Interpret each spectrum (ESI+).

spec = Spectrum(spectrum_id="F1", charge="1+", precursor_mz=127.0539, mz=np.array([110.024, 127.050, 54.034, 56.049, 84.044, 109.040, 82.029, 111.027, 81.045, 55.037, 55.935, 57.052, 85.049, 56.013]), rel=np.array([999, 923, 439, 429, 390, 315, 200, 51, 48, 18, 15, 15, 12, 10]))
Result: Likely formula C5H6N2O2 ([M+H]+, ion C5H7N2O2+). Confidence 0.92. Elutes at 0.9 min.
Peak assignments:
- 54.034 C3H4N+ (C2H3NO2 lost)
- 56.049 C3H6N+ (C2HNO2 lost)
- 81.045 C4H5N2+ (CH2O2 lost)
- 82.029 C4H4NO+ (CH3NO lost)
- 84.044 C4H6NO+ (HNCO lost)
- 109.040 C5H5N2O+ (H2O lost)
- 110.024 C5H4NO2+ (NH3 lost)
- 127.050 C5H7N2O2+ precursor

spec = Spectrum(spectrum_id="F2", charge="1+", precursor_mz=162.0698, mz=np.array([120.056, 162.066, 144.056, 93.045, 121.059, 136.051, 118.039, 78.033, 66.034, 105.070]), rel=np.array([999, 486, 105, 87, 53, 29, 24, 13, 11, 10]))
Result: Likely formula C8H7N3O ([M+H]+, ion C8H8N3O+). Confidence 0.90. Elutes at 1.5 min.
Peak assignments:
- 93.045 C5H5N2+ (C3H3NO lost)
- 120.056 C6H6N3+ (C2H2O lost)
- 144.056 C8H6N3+ (H2O lost)
- 162.066 C8H8N3O+ precursor

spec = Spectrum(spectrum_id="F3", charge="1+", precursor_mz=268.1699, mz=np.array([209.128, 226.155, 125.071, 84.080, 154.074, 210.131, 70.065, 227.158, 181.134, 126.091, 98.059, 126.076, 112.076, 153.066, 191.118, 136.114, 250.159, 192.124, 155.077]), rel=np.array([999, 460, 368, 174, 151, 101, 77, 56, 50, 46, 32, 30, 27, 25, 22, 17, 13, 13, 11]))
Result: Likely formula C13H21N3O3 ([M+H]+, ion C13H22N3O3+). Class: Carboxylic acids and derivatives. Confidence 0.92. Elutes at 3.0 min.
Candidates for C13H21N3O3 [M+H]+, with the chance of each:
- 0.21 CC(=O)NCCCCC1NC(=O)C2CCCN2C1=O (in silico)
- 0.79 none of these
Peak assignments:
- 70.065 C4H8N+ (C9H14N2O3 lost)
- 84.080 C5H10N+ (C8H12N2O3 lost)
- 125.071 C6H9N2O+ (C7H13NO2 lost)
- 126.091 C7H12NO+ (C6H10N2O2 lost)
- 154.074 C7H10N2O2+•
- 181.134 C10H17N2O+ (C3H5NO2 lost)
- 209.128 C11H17N2O2+ (C2H5NO lost)
- 226.155 C11H20N3O2+ (C2H2O lost)

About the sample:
Source: Salinispora arenicola
Acquired on: QToF Bruker Impact 2
Material: culture extract
Strain: SH-78
Extract: ethyl acetate
Medium: A1 solid agar medium
Setting: solid culture
Time: 14 days
Title: Salinispora Arenicola Culture Solide 14 jours Acetate
